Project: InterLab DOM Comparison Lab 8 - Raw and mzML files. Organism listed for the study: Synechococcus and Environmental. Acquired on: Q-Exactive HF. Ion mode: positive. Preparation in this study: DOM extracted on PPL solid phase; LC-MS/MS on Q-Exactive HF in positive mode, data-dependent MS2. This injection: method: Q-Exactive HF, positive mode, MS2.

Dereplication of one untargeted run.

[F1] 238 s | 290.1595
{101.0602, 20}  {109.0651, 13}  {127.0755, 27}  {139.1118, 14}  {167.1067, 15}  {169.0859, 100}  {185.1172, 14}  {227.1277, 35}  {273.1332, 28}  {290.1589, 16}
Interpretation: Ion formula C13H24NO6+; adduct and structure open.
Peak assignments: 101.0602 C5H9O2+ | 109.0651 C7H9O+ | 127.0755 C7H11O2+ | 139.1118 C9H15O+ | 167.1067 C10H15O2+ | 169.0859 C9H13O3+ | 185.1172 C10H17O3+ | 227.1277 C12H19O4+ (loss of CH5NO2) | 273.1332 C13H21O6+ (loss of NH3) | 290.1589 C13H24NO6+ precursor

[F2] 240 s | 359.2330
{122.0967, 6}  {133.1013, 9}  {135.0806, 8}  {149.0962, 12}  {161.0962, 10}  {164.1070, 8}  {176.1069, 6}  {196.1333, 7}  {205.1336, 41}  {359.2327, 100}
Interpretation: Ion formula C21H31N2O3+; adduct and structure open.
Peak assignments: 122.0967 C8H12N+ | 133.1013 C10H13+ | 135.0806 C9H11O+ | 149.0962 C10H13O+ | 161.0962 C11H13O+ | 164.1070 C10H14NO+ | 176.1069 C11H14NO+ | 196.1333 C11H18NO2+ | 205.1336 C12H17N2O+ | 359.2327 C21H31N2O3+ precursor

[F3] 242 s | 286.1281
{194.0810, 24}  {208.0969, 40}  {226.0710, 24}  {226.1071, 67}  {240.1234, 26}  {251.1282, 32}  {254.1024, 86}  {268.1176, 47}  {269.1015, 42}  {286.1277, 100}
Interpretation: Ion formula C13H20NO6+; adduct and structure open.
Peak assignments: 194.0810 C10H12NO3+ (loss of C3H8O3) | 208.0969 C11H14NO3+ (loss of C2H6O3) | 226.0710 C10H12NO5+ (loss of C3H8O) | 226.1071 C11H16NO4+ (loss of C2H4O2) | 240.1234 C12H18NO4+ (loss of CH2O2) | 254.1024 C12H16NO5+ (loss of CH4O) | 268.1176 C13H18NO5+ (loss of H2O) | 286.1277 C13H20NO6+ precursor

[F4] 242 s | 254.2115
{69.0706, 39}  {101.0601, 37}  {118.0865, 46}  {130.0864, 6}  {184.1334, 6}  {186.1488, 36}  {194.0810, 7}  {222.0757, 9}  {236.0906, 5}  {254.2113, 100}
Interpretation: Ion formula C15H28NO2+; adduct and structure open.
Peak assignments: 69.0706 C5H9+ | 101.0601 C5H9O2+ | 118.0865 C5H12NO2+ | 130.0864 C6H12NO2+ | 184.1334 C10H18NO2+ (loss of C5H10) | 186.1488 C10H20NO2+ (loss of C5H8) | 254.2113 C15H28NO2+ precursor

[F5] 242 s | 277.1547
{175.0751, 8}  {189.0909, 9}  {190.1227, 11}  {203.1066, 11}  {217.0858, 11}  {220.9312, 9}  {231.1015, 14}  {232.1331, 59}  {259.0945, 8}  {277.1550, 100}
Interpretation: Ion formula C15H21N2O3+; adduct and structure open.
Peak assignments: 175.0751 C11H11O2+ | 189.0909 C12H13O2+ (loss of C3H8N2O) | 190.1227 C12H16NO+ (loss of C3H5NO2) | 203.1066 C13H15O2+ (loss of C2H6N2O) | 217.0858 C13H13O3+ (loss of C2H8N2) | 231.1015 C14H15O3+ (loss of CH6N2) | 232.1331 C14H18NO2+ (loss of CH3NO) | 277.1550 C15H21N2O3+ precursor

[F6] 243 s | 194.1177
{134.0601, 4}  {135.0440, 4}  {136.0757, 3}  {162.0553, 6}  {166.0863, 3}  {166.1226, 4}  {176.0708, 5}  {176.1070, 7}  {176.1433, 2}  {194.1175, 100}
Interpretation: Ion formula C11H16NO2+; adduct and structure open.
Peak assignments: 134.0601 C8H8NO+ (loss of C3H8O) | 135.0440 C8H7O2+ (loss of C3H9N) | 136.0757 C8H10NO+ (loss of C3H6O) | 166.0863 C9H12NO2+ (loss of C2H4) | 166.1226 C10H16NO+ (loss of CO) | 176.1070 C11H14NO+ (loss of H2O) | 194.1175 C11H16NO2+ precursor

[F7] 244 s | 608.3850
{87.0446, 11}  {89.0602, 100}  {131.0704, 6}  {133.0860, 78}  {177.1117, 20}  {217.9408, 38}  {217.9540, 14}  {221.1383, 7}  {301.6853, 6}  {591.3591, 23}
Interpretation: C26H54O14, seen as [M+NH4]+; assigned to HO-PEG13-OH, OCCOCCOCCOCCOCCOCCOCCOCCOCCOCCOCCOCCOCCO. Class: Organooxygen compounds.
Peak assignments: 87.0446 C4H7O2+ | 89.0602 C4H9O2+ from *CCOCCO | 131.0704 C6H11O3+ | 133.0860 C6H13O3+ from *CCOCCOCCO | 177.1117 C8H17O4+ from *CCOCCOCCOCCO | 221.1383 C10H21O5+ from *CCOCCOCCOCCOCCO | 591.3591 C26H55O14+ (loss of NH3)
Ranked candidates for C26H54O14 [M+NH4]+: HO-PEG13-OH, OCCOCCOCCOCCOCCOCCOCCOCCOCCOCCOCCOCCOCCO (0.92) | none of these (0.08)

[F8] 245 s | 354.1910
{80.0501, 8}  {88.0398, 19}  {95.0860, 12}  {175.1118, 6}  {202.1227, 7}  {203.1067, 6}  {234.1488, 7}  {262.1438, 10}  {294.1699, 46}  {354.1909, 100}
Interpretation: Ion C18H28NO6+, likely [M+H]+ of C18H27NO6; structure open.
Peak assignments: 80.0501 C5H6N+ | 88.0398 C3H6NO2+ | 95.0860 C7H11+ | 175.1118 C12H15O+ | 202.1227 C13H16NO+ | 203.1067 C13H15O2+ | 234.1488 C14H20NO2+ | 262.1438 C15H20NO3+ (loss of C3H8O3) | 294.1699 C16H24NO4+ (loss of C2H4O2) | 354.1909 C18H28NO6+ precursor
Ranked candidates for C18H27NO6 [M+H]+: COC(=O)CC1C(C(C)=CC=CC(C)C(=O)OC)CNC1C(=O)OC (in silico) (0.14) | none of these (0.86)

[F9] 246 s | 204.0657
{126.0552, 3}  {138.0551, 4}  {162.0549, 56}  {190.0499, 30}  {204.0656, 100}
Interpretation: Ion C11H10NO3+, likely [M+H]+ of C11H9NO3; structure open.
Peak assignments: 138.0551 C7H8NO2+ (loss of C4H2O) | 162.0549 C9H8NO2+ (loss of C2H2O) | 190.0499 C10H8NO3+ (loss of CH2) | 204.0656 C11H10NO3+ precursor
Ranked candidates for C11H9NO3 [M+H]+: methyl 4-oxo-1H-quinoline-2-carboxylate, COC(=O)c1cc(=O)c2ccccc2[nH]1 (0.25) | none of these (0.75)

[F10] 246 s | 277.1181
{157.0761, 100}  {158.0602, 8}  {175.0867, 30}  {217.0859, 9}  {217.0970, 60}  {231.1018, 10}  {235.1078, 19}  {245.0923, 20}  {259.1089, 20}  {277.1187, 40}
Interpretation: Ion C14H17N2O4+, likely [M+H]+ of C14H16N2O4; structure open.
Peak assignments: 157.0761 C10H9N2+ | 158.0602 C10H8NO+ | 175.0867 C10H11N2O+ | 217.0859 C13H13O3+ (loss of CH4N2O) | 217.0970 C12H13N2O2+ (loss of C2H4O2) | 235.1078 C12H15N2O3+ (loss of C2H2O) | 245.0923 C13H13N2O3+ (loss of CH4O) | 259.1089 C14H15N2O3+ (loss of H2O) | 277.1187 C14H17N2O4+ precursor

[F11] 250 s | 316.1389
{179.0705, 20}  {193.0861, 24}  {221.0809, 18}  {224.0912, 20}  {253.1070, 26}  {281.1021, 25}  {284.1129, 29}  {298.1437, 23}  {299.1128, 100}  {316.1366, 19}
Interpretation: Ion formula C14H22NO7+; adduct and structure open.
Peak assignments: 179.0705 C10H11O3+ | 193.0861 C11H13O3+ | 221.0809 C12H13O4+ (loss of C2H9NO3) | 224.0912 C11H14NO4+ (loss of C3H8O3) | 253.1070 C13H17O5+ (loss of CH5NO2) | 281.1021 C14H17O6+ (loss of H2O + NH3) | 284.1129 C13H18NO6+ (loss of CH4O) | 299.1128 C14H19O7+ (loss of NH3) | 316.1366 C14H22NO7+ precursor

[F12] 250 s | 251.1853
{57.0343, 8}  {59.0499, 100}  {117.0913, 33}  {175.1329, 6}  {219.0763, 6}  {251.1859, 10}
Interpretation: Ion C12H27O5+, likely [M+H]+ of C12H26O5; structure open. Class: Organooxygen compounds.
Peak assignments: 57.0343 C3H5O+ | 59.0499 C3H7O+ | 117.0913 C6H13O2+ | 175.1329 C9H19O3+ (loss of C3H8O2) | 251.1859 C12H27O5+ precursor
Ranked candidates for C12H26O5 [M+H]+: Tetrapropylene glycol, CC(O)COC(C)COC(C)COC(C)CO (0.26) | CC(O)COCC(C)OC(C)COCC(C)O (0.11) | none of these (0.63)

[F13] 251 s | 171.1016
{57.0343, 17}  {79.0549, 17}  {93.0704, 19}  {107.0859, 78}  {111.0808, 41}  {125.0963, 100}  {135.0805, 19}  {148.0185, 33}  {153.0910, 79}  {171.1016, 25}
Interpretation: Ion C9H15O3+, likely [M+H]+ of C9H14O3; structure open.
Peak assignments: 57.0343 C3H5O+ | 79.0549 C6H7+ (loss of C3H8O3) | 93.0704 C7H9+ (loss of C2H6O3) | 107.0859 C8H11+ (loss of CH2O2 + H2O) | 111.0808 C7H11O+ (loss of C2H4O2) | 125.0963 C8H13O+ (loss of CH2O2) | 135.0805 C9H11O+ (loss of 2 H2O) | 153.0910 C9H13O2+ (loss of H2O) | 171.1016 C9H15O3+ precursor

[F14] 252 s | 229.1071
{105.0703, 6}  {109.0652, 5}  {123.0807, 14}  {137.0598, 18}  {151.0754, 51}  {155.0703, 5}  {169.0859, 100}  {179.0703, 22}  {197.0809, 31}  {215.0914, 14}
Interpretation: Ion C11H17O5+, likely [M+H]+ of C11H16O5; structure open.
Peak assignments: 105.0703 C8H9+ | 109.0652 C7H9O+ | 123.0807 C8H11O+ | 137.0598 C8H9O2+ (loss of C3H8O3) | 151.0754 C9H11O2+ (loss of C2H6O3) | 155.0703 C8H11O3+ (loss of C3H6O2) | 169.0859 C9H13O3+ (loss of C2H4O2) | 179.0703 C10H11O3+ (loss of CH6O2) | 197.0809 C10H13O4+ (loss of CH4O) | 215.0914 C10H15O5+ (loss of CH2)

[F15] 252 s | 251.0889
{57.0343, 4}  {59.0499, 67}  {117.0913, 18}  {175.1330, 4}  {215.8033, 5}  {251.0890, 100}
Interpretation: Ion formula C11H16NaO5+; adduct and structure open. This ion alone may not settle the call.
Peak assignments: 57.0343 C3H5O+ | 59.0499 C3H7O+ | 117.0913 C6H13O2+ | 251.0890 C11H16NaO5+ precursor

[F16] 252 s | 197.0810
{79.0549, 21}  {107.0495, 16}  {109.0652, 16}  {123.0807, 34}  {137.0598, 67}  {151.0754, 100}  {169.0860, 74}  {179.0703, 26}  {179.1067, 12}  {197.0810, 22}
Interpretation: Ion formula C10H13O4+; adduct and structure open.
Peak assignments: 79.0549 C6H7+ | 107.0495 C7H7O+ (loss of C3H6O3) | 109.0652 C7H9O+ (loss of C3H4O3) | 123.0807 C8H11O+ (loss of C2H2O3) | 137.0598 C8H9O2+ (loss of C2H4O2) | 151.0754 C9H11O2+ (loss of CH2O2) | 169.0860 C9H13O3+ (loss of CO) | 179.0703 C10H11O3+ (loss of H2O) | 197.0810 C10H13O4+ precursor

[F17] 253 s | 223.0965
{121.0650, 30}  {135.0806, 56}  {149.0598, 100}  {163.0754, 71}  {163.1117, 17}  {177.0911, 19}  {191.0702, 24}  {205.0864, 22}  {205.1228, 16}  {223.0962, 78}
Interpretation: Ion formula C12H15O4+; adduct and structure open.
Peak assignments: 121.0650 C8H9O+ | 135.0806 C9H11O+ (loss of C3H4O3) | 149.0598 C9H9O2+ (loss of C3H6O2) | 163.0754 C10H11O2+ (loss of C2H4O2) | 177.0911 C11H13O2+ (loss of CH2O2) | 191.0702 C11H11O3+ (loss of CH4O) | 205.0864 C12H13O3+ (loss of H2O) | 223.0962 C12H15O4+ precursor

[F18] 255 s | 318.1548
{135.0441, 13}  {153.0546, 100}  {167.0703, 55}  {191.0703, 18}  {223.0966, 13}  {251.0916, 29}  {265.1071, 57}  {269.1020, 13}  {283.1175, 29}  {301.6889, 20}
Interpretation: Ion C14H24NO7+, likely [M+NH4]+ of C14H20O7; structure open.
Peak assignments: 135.0441 C8H7O2+ | 153.0546 C8H9O3+ | 167.0703 C9H11O3+ | 191.0703 C11H11O3+ | 223.0966 C12H15O4+ (loss of C2H9NO3) | 251.0916 C13H15O5+ (loss of CH9NO2) | 265.1071 C14H17O5+ (loss of 2 H2O + NH3) | 269.1020 C13H17O6+ (loss of CH7NO) | 283.1175 C14H19O6+ (loss of H2O + NH3)

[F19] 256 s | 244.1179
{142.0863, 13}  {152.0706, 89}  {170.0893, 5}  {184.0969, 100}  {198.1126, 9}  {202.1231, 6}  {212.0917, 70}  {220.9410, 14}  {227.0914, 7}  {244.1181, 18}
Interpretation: Ion C11H18NO5+, likely [M+H]+ of C11H17NO5; structure open.
Peak assignments: 142.0863 C7H12NO2+ | 152.0706 C8H10NO2+ (loss of C3H8O3) | 184.0969 C9H14NO3+ (loss of C2H4O2) | 198.1126 C10H16NO3+ (loss of CH2O2) | 212.0917 C10H14NO4+ (loss of CH4O) | 227.0914 C11H15O5+ (loss of NH3) | 244.1181 C11H18NO5+ precursor

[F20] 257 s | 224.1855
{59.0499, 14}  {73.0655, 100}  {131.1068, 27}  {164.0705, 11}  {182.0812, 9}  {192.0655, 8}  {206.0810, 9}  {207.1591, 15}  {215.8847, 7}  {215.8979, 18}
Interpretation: Ion C10H26NO4+, likely [M+NH4]+ of C10H22O4; structure open. Class: Organooxygen compounds.
Peak assignments: 59.0499 C3H7O+ | 73.0655 C4H9O+ | 131.1068 C7H15O2+ (loss of C3H11NO2) | 207.1591 C10H23O4+ (loss of NH3)

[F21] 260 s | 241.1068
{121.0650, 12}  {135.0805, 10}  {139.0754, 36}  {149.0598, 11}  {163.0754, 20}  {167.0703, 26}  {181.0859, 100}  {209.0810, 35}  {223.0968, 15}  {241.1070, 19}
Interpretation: Ion formula C12H17O5+; adduct and structure open.
Peak assignments: 121.0650 C8H9O+ | 135.0805 C9H11O+ | 139.0754 C8H11O2+ | 149.0598 C9H9O2+ (loss of C3H8O3) | 163.0754 C10H11O2+ (loss of C2H6O3) | 167.0703 C9H11O3+ (loss of C3H6O2) | 181.0859 C10H13O3+ (loss of C2H4O2) | 209.0810 C11H13O4+ (loss of CH4O) | 223.0968 C12H15O4+ (loss of H2O) | 241.1070 C12H17O5+ precursor

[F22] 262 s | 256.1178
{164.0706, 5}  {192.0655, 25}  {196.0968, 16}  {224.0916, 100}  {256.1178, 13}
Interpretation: Ion formula C12H18NO5+; adduct and structure open.
Peak assignments: 164.0706 C9H10NO2+ (loss of C3H8O3) | 192.0655 C10H10NO3+ (loss of C2H8O2) | 196.0968 C10H14NO3+ (loss of C2H4O2) | 224.0916 C11H14NO4+ (loss of CH4O) | 256.1178 C12H18NO5+ precursor

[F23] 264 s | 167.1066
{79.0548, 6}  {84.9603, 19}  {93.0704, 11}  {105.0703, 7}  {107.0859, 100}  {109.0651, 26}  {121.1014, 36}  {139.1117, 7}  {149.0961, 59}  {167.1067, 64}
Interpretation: Ion formula C10H15O2+; adduct and structure open.
Peak assignments: 79.0548 C6H7+ (loss of C4H8O2) | 93.0704 C7H9+ (loss of C3H6O2) | 105.0703 C8H9+ (loss of C2H6O2) | 107.0859 C8H11+ (loss of C2H4O2) | 109.0651 C7H9O+ (loss of C3H6O) | 121.1014 C9H13+ (loss of CH2O2) | 139.1117 C9H15O+ (loss of CO) | 149.0961 C10H13O+ (loss of H2O) | 167.1067 C10H15O2+ precursor

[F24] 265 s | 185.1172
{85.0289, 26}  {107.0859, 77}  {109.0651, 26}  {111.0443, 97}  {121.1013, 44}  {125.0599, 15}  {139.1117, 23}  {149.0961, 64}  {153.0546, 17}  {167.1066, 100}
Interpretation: Ion C10H17O3+, likely [M+H]+ of C10H16O3; structure open.
Peak assignments: 85.0289 C4H5O2+ | 107.0859 C8H11+ (loss of C2H6O3) | 109.0651 C7H9O+ (loss of C3H8O2) | 111.0443 C6H7O2+ (loss of C4H10O) | 121.1013 C9H13+ (loss of CH2O2 + H2O) | 125.0599 C7H9O2+ (loss of C3H8O) | 139.1117 C9H15O+ (loss of CH2O2) | 149.0961 C10H13O+ (loss of 2 H2O) | 167.1066 C10H15O2+ (loss of H2O)

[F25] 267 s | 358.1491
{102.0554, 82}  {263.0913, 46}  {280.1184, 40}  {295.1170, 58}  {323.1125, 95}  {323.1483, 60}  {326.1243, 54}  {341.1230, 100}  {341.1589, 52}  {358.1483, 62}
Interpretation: Ion formula C16H24NO8+; adduct and structure open.
Peak assignments: 263.0913 C14H15O5+ (loss of C2H9NO3) | 280.1184 C14H18NO5+ (loss of C2H6O3) | 323.1125 C16H19O7+ (loss of H2O + NH3) | 326.1243 C15H20NO7+ (loss of CH4O) | 341.1230 C16H21O8+ (loss of NH3) | 358.1483 C16H24NO8+ precursor

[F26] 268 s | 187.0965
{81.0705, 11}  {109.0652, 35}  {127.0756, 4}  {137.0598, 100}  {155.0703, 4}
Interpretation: Ion formula C9H15O4+; adduct and structure open.
Peak assignments: 81.0705 C6H9+ | 109.0652 C7H9O+ (loss of C2H6O3) | 127.0756 C7H11O2+ (loss of C2H4O2) | 137.0598 C8H9O2+ (loss of CH6O2) | 155.0703 C8H11O3+ (loss of CH4O)

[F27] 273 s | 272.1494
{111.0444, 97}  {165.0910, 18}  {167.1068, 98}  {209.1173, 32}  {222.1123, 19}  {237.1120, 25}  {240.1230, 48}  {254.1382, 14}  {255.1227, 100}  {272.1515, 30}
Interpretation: Ion formula C13H22NO5+; adduct and structure open.
Peak assignments: 111.0444 C6H7O2+ | 165.0910 C10H13O2+ | 167.1068 C10H15O2+ | 209.1173 C12H17O3+ (loss of CH5NO2) | 222.1123 C12H16NO3+ (loss of CH6O2) | 237.1120 C13H17O4+ (loss of H2O + NH3) | 240.1230 C12H18NO4+ (loss of CH4O) | 254.1382 C13H20NO4+ (loss of H2O) | 255.1227 C13H19O5+ (loss of NH3) | 272.1515 C13H22NO5+ precursor

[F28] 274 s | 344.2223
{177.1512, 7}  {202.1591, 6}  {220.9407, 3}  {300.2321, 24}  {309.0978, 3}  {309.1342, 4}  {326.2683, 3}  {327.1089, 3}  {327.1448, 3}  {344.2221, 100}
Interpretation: Ion formula C21H30NO3+; adduct and structure open.
Peak assignments: 177.1512 C12H19N+• | 202.1591 C14H20N+ | 300.2321 C20H30NO+ (loss of CO2) | 344.2221 C21H30NO3+ precursor

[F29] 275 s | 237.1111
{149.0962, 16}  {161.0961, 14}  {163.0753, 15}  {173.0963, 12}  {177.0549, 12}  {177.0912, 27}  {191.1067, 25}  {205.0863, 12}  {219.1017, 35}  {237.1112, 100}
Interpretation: Ion formula C13H17O4+; adduct and structure open. Possibly an in-source product of F27.
Peak assignments: 149.0962 C10H13O+ (loss of C3H4O3) | 161.0961 C11H13O+ (loss of C2H4O3) | 163.0753 C10H11O2+ (loss of C3H6O2) | 173.0963 C12H13O+ (loss of CH2O2 + H2O) | 177.0549 C10H9O3+ (loss of C3H8O) | 177.0912 C11H13O2+ (loss of C2H4O2) | 191.1067 C12H15O2+ (loss of CH2O2) | 205.0863 C12H13O3+ (loss of CH4O) | 219.1017 C13H15O3+ (loss of H2O) | 237.1112 C13H17O4+ precursor

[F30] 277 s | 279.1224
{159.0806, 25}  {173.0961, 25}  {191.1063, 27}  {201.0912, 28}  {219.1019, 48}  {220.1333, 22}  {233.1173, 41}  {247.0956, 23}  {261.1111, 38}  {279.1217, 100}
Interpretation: Ion formula C15H19O5+; adduct and structure open.
Peak assignments: 159.0806 C11H11O+ | 173.0961 C12H13O+ | 191.1063 C12H15O2+ (loss of C3H4O3) | 201.0912 C13H13O2+ (loss of C2H6O3) | 219.1019 C13H15O3+ (loss of C2H4O2) | 233.1173 C14H17O3+ (loss of CH2O2) | 279.1217 C15H19O5+ precursor
